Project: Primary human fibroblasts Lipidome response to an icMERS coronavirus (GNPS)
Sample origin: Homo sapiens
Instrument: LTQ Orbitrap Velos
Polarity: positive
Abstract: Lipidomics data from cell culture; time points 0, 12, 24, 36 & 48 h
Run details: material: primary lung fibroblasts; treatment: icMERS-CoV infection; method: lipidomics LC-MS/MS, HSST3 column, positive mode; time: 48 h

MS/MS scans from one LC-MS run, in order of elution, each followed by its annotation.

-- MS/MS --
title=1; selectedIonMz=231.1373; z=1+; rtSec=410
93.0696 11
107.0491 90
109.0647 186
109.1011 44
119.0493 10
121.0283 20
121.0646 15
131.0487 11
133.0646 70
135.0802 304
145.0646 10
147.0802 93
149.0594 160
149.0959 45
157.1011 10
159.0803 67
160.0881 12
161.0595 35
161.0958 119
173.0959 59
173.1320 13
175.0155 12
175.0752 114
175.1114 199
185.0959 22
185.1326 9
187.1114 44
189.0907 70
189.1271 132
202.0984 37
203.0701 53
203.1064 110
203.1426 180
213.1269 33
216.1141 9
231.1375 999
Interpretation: The ion is C15H19O2+. (p = 0.99).
Peak formulas, by exact mass: 231.1375 = C15H19O2+ (precursor); 213.1269 = C15H17O+; 203.1426 = C14H19O+; 203.1064 = C13H15O2+; 202.0984 = C13H14O2+•; 189.1271 = C13H17O+; 189.0907 = C12H13O2+; 187.1114 = C13H15O+; 185.0959 = C13H13O+; 175.1114 = C12H15O+; 175.0752 = C11H11O2+; 173.1320 = C13H17+; 173.0959 = C12H13O+; 161.0958 = C11H13O+; 161.0595 = C10H9O2+; 159.0803 = C11H11O+; 149.0959 = C10H13O+; 149.0594 = C9H9O2+; 147.0802 = C10H11O+; 135.0802 = C9H11O+; 133.0646 = C9H9O+; 121.0646 = C8H9O+; 121.0283 = C7H5O2+; 109.1011 = C8H13+; 109.0647 = C7H9O+; 107.0491 = C7H7O+

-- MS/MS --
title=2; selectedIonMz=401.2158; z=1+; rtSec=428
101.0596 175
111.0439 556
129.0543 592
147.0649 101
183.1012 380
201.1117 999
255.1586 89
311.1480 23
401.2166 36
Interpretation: The ion is C20H33O8+. Likely class: Carboxylic acids and derivatives. (p = 1.00).
Peak formulas, by exact mass: 401.2166 = C20H33O8+ (precursor); 255.1586 = C14H23O4+; 201.1117 = C10H17O4+; 183.1012 = C10H15O3+; 147.0649 = C6H11O4+; 129.0543 = C6H9O3+; 111.0439 = C6H7O2+; 101.0596 = C5H9O2+

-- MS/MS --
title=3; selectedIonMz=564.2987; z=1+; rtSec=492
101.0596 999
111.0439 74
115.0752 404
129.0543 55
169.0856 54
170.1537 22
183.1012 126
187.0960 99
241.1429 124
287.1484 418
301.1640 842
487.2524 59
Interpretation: Likely formula C26H42O12 ([M+NH4]+, ion C26H46NO12+). Likely class: Carboxylic acids and derivatives. (p = 0.95).
Peak formulas, by exact mass: 487.2524 = C24H39O10+; 301.1640 = C15H25O6+; 287.1484 = C14H23O6+; 241.1429 = C13H21O4+; 187.0960 = C9H15O4+; 183.1012 = C10H15O3+; 169.0856 = C9H13O3+; 129.0543 = C6H9O3+; 115.0752 = C6H11O2+; 111.0439 = C6H7O2+; 101.0596 = C5H9O2+

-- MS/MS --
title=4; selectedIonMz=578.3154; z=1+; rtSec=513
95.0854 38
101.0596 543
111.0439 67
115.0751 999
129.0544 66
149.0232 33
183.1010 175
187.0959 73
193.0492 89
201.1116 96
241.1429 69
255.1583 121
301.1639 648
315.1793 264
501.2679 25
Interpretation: Likely formula C27H44O12 ([M+NH4]+, ion C27H48NO12+). (p = 0.95).
Peak formulas, by exact mass: 315.1793 = C16H27O6+; 301.1639 = C15H25O6+; 255.1583 = C14H23O4+; 241.1429 = C13H21O4+; 201.1116 = C10H17O4+; 193.0492 = C10H9O4+; 187.0959 = C9H15O4+; 183.1010 = C10H15O3+; 129.0544 = C6H9O3+; 115.0751 = C6H11O2+; 111.0439 = C6H7O2+; 101.0596 = C5H9O2+

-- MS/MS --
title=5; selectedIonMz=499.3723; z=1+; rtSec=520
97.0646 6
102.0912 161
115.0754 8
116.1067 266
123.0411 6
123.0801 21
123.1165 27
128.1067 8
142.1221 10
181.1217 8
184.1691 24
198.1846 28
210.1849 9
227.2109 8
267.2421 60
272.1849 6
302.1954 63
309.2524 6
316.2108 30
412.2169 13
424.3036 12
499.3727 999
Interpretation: Likely formula C27H50N2O6 ([M+H]+, ion C27H51N2O6+). (p = 0.94).
Peak formulas, by exact mass: 499.3727 = C27H51N2O6+ (precursor); 424.3036 = C24H42NO5+; 316.2108 = C16H30NO5+; 302.1954 = C15H28NO5+; 267.2421 = C16H31N2O+; 198.1846 = C12H24NO+; 184.1691 = C11H22NO+; 123.1165 = C9H15+; 123.0801 = C8H11O+; 116.1067 = C6H14NO+; 102.0912 = C5H12NO+

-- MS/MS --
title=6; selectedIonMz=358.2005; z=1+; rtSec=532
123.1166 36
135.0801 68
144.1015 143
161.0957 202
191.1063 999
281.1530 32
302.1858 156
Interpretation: The ion is C21H28NO4+. Likely class: Benzene and substituted derivatives. (p = 1.00).
Peak formulas, by exact mass: 302.1858 = C19H26O3+•; 191.1063 = C12H15O2+; 161.0957 = C11H13O+; 135.0801 = C9H11O+

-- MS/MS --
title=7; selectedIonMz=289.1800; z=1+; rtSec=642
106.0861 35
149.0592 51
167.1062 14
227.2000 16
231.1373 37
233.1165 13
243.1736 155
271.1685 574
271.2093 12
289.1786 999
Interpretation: Likely formula C18H24O3 ([M+H]+, ion C18H25O3+). (p = 0.93).
Peak formulas, by exact mass: 289.1786 = C18H25O3+ (precursor); 271.1685 = C18H23O2+; 243.1736 = C17H23O+; 231.1373 = C15H19O2+; 149.0592 = C9H9O2+

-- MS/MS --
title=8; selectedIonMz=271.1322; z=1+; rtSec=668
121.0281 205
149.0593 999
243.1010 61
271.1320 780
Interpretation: Likely formula C17H18O3 ([M+H]+, ion C17H19O3+). Likely class: Benzene and substituted derivatives. (p = 0.99).
Chance of each structure for C17H18O3 [M+H]+: 59% bis(4-ethoxyphenyl)methanone, CCOc1ccc(C(=O)c2ccc(OCC)cc2)cc1; 3% bis(3-ethyl-4-hydroxyphenyl)methanone, CCc1cc(C(=O)c2ccc(O)c(CC)c2)ccc1O; 38% not listed
Peak formulas, by exact mass: 271.1320 = C17H19O3+ (precursor); 243.1010 = C15H15O3+; 149.0593 = C9H9O2+; 121.0281 = C7H5O2+

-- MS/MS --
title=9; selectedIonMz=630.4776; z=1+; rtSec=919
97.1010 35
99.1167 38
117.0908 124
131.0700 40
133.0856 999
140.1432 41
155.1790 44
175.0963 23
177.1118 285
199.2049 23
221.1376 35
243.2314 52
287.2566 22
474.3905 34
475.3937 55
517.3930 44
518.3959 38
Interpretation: Likely formula C31H64O11 ([M+NH4]+, ion C31H68NO11+). Likely class: Organooxygen compounds. (p = 0.96).
Chance of each structure for C31H64O11 [M+NH4]+: 48% CCCCCCCCCCCOCCOCCOCCOCCOCCOCCOCCOCCOCCOCCO; 5% CCCCCC(CCCCC)OCCOCCOCCOCCOCCOCCOCCOCCOCCOCCO; 47% not listed
Peak formulas, by exact mass: 243.2314 = C15H31O2+; 177.1118 = C8H17O4+; 155.1790 = C11H23+; 133.0856 = C6H13O3+; 131.0700 = C6H11O3+; 117.0908 = C6H13O2+

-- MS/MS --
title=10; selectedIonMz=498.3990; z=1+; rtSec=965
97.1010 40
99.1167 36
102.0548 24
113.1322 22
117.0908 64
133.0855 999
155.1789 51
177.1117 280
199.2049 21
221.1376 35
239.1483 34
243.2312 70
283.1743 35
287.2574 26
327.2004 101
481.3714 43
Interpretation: Likely formula C25H52O8 ([M+NH4]+, ion C25H56NO8+). (p = 0.93).
Chance of each structure for C25H52O8 [M+NH4]+: 44% CCCCCCCCCCCOCCOCCOCCOCCOCCOCCOCCO; 56% not listed
Peak formulas, by exact mass: 481.3714 = C25H53O8+; 327.2004 = C14H31O8+; 243.2312 = C15H31O2+; 177.1117 = C8H17O4+; 155.1789 = C11H23+; 133.0855 = C6H13O3+; 117.0908 = C6H13O2+

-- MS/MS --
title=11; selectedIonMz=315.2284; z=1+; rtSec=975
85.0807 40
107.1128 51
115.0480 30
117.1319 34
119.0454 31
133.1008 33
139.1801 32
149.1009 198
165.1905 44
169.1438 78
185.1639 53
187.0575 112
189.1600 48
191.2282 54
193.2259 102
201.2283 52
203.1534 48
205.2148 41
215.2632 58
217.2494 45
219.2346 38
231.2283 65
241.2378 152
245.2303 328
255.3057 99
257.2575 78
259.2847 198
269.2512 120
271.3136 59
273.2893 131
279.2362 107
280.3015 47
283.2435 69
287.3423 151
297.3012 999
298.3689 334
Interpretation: Not annotated.

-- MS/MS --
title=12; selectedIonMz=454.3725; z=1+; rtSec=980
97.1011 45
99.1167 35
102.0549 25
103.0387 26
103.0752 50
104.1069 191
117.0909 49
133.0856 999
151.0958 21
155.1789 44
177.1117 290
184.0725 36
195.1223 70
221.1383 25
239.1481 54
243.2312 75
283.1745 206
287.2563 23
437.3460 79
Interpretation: Likely formula C23H48O7 ([M+NH4]+, ion C23H52NO7+). Likely class: Organooxygen compounds. (p = 0.93).
Chance of each structure for C23H48O7 [M+NH4]+: 45% CCCCCCCCCCCOCCOCCOCCOCCOCCOCCO; 55% not listed
Peak formulas, by exact mass: 437.3460 = C23H49O7+; 283.1745 = C12H27O7+; 243.2312 = C15H31O2+; 239.1481 = C10H23O6+; 195.1223 = C8H19O5+; 177.1117 = C8H17O4+; 155.1789 = C11H23+; 133.0856 = C6H13O3+; 117.0909 = C6H13O2+; 103.0752 = C5H11O2+; 97.1011 = C7H13+

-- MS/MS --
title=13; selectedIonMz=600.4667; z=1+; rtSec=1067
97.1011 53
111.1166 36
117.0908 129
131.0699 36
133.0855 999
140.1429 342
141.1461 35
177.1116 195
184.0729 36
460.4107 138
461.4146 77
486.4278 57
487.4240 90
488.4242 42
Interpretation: The ion is C30H66NO10+. (p = 0.96).
Peak formulas, by exact mass: 177.1116 = C8H17O4+; 133.0855 = C6H13O3+; 117.0908 = C6H13O2+; 97.1011 = C7H13+

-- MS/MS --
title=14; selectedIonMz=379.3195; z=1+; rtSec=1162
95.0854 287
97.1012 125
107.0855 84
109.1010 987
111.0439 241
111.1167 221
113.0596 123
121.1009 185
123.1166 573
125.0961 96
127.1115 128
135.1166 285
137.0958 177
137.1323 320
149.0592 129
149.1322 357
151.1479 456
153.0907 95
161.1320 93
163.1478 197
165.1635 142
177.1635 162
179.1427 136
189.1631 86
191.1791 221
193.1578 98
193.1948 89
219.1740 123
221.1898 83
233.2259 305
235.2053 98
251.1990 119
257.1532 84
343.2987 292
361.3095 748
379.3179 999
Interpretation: The ion is C24H43O3+. (p = 0.98).
Peak formulas, by exact mass: 379.3179 = C24H43O3+ (precursor); 361.3095 = C24H41O2+; 343.2987 = C24H39O+; 251.1990 = C16H27O2+; 235.2053 = C16H27O+; 233.2259 = C17H29+; 221.1898 = C15H25O+; 219.1740 = C15H23O+; 193.1948 = C14H25+; 193.1578 = C13H21O+; 191.1791 = C14H23+; 189.1631 = C14H21+; 179.1427 = C12H19O+; 177.1635 = C13H21+; 165.1635 = C12H21+; 163.1478 = C12H19+; 161.1320 = C12H17+; 153.0907 = C9H13O2+; 151.1479 = C11H19+; 149.1322 = C11H17+; 149.0592 = C9H9O2+; 137.1323 = C10H17+; 137.0958 = C9H13O+; 135.1166 = C10H15+; 127.1115 = C8H15O+; 125.0961 = C8H13O+; 123.1166 = C9H15+; 121.1009 = C9H13+; 113.0596 = C6H9O2+; 111.1167 = C8H15+; 111.0439 = C6H7O2+; 109.1010 = C8H13+; 107.0855 = C8H11+; 97.1012 = C7H13+; 95.0854 = C7H11+

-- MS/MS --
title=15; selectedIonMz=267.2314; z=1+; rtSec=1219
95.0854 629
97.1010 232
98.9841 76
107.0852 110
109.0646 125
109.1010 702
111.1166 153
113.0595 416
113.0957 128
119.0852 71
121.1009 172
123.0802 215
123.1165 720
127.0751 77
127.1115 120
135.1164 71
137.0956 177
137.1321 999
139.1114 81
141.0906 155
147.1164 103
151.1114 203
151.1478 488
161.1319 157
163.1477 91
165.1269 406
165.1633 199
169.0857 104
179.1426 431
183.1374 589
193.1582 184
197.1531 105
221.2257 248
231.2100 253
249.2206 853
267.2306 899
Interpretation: Likely formula C17H30O2 ([M+H]+, ion C17H31O2+). (p = 0.75).
Chance of each structure for C17H30O2 [M+H]+: 15% 4-dodecyl-2-methyl-2H-furan-5-one, CCCCCCCCCCCCC1=CC(C)OC1=O; 7% Capensifuranone, CCCC(C)CC(C)CC(C)C1OC(=O)C(C)=C1C; 6% 2-heptyl-4-hexyl-2H-furan-5-one, CCCCCCCC1C=C(CCCCCC)C(=O)O1; 72% not listed
Peak formulas, by exact mass: 267.2306 = C17H31O2+ (precursor); 249.2206 = C17H29O+; 231.2100 = C17H27+; 221.2257 = C16H29+; 197.1531 = C12H21O2+; 193.1582 = C13H21O+; 183.1374 = C11H19O2+; 179.1426 = C12H19O+; 165.1633 = C12H21+; 165.1269 = C11H17O+; 163.1477 = C12H19+; 151.1478 = C11H19+; 151.1114 = C10H15O+; 141.0906 = C8H13O2+; 139.1114 = C9H15O+; 137.1321 = C10H17+; 137.0956 = C9H13O+; 135.1164 = C10H15+; 127.1115 = C8H15O+; 127.0751 = C7H11O2+; 123.1165 = C9H15+; 123.0802 = C8H11O+; 121.1009 = C9H13+; 119.0852 = C9H11+; 113.0957 = C7H13O+; 113.0595 = C6H9O2+; 111.1166 = C8H15+; 109.1010 = C8H13+; 109.0646 = C7H9O+; 107.0852 = C8H11+; 97.1010 = C7H13+; 95.0854 = C7H11+

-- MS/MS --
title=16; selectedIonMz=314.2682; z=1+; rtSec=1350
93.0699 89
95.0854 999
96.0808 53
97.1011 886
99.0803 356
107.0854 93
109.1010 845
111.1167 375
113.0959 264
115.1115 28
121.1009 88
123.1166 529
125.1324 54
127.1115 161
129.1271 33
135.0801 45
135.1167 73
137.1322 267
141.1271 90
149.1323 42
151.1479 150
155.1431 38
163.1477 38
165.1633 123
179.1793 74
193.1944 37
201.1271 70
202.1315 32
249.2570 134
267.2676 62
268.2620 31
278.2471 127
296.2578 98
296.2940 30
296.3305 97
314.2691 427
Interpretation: Likely formula C18H35NO3 ([M+H]+, ion C18H36NO3+). (p = 0.82).
Peak formulas, by exact mass: 314.2691 = C18H36NO3+ (precursor); 296.2578 = C18H34NO2+; 278.2471 = C18H32NO+; 179.1793 = C13H23+; 165.1633 = C12H21+; 151.1479 = C11H19+; 149.1323 = C11H17+; 141.1271 = C9H17O+; 137.1322 = C10H17+; 135.1167 = C10H15+; 135.0801 = C9H11O+; 127.1115 = C8H15O+; 125.1324 = C9H17+; 123.1166 = C9H15+; 121.1009 = C9H13+; 113.0959 = C7H13O+; 111.1167 = C8H15+; 109.1010 = C8H13+; 107.0854 = C8H11+; 99.0803 = C6H11O+; 97.1011 = C7H13+; 96.0808 = C6H10N+; 95.0854 = C7H11+; 93.0699 = C7H9+

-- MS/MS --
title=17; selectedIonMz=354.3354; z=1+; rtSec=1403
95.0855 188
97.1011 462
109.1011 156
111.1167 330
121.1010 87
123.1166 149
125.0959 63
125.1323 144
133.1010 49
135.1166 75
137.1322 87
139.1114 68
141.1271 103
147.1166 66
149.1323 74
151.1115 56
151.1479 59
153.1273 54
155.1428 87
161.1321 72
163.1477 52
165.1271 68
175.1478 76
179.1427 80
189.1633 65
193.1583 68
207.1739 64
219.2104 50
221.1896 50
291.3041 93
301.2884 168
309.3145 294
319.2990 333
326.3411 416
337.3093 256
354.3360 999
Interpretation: Likely formula C22H43NO2 ([M+H]+, ion C22H44NO2+). (p = 0.71).
Peak formulas, by exact mass: 354.3360 = C22H44NO2+ (precursor); 337.3093 = C22H41O2+; 326.3411 = C21H44NO+; 319.2990 = C22H39O+; 309.3145 = C21H41O+; 301.2884 = C22H37+; 291.3041 = C21H39+; 193.1583 = C13H21O+; 189.1633 = C14H21+; 179.1427 = C12H19O+; 175.1478 = C13H19+; 165.1271 = C11H17O+; 163.1477 = C12H19+; 161.1321 = C12H17+; 155.1428 = C10H19O+; 153.1273 = C10H17O+; 151.1479 = C11H19+; 151.1115 = C10H15O+; 149.1323 = C11H17+; 147.1166 = C11H15+; 141.1271 = C9H17O+; 139.1114 = C9H15O+; 137.1322 = C10H17+; 135.1166 = C10H15+; 133.1010 = C10H13+; 125.1323 = C9H17+; 125.0959 = C8H13O+; 123.1166 = C9H15+; 121.1010 = C9H13+; 111.1167 = C8H15+; 109.1011 = C8H13+; 97.1011 = C7H13+; 95.0855 = C7H11+

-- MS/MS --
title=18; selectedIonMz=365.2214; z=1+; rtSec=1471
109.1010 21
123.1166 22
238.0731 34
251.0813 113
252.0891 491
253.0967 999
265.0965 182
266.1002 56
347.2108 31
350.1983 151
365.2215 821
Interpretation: Likely formula C23H28N2O2 ([M+H]+, ion C23H29N2O2+). Likely class: Anthracenes. (p = 0.96).
Chance of each structure for C23H28N2O2 [M+H]+: 47% 1-(methylamino)-4-(octylamino)anthracene-9,10-dione, CCCCCCCCNc1ccc(NC)c2c1C(=O)c1ccccc1C2=O; 18% 1-(2-ethylhexylamino)-4-(methylamino)anthracene-9,10-dione, CCCCC(CC)CNc1ccc(NC)c2c1C(=O)c1ccccc1C2=O; 35% not listed
Peak formulas, by exact mass: 365.2215 = C23H29N2O2+ (precursor); 350.1983 = C22H26N2O2+•; 265.0965 = C16H13N2O2+; 253.0967 = C15H13N2O2+; 252.0891 = C15H12N2O2+•; 251.0813 = C15H11N2O2+
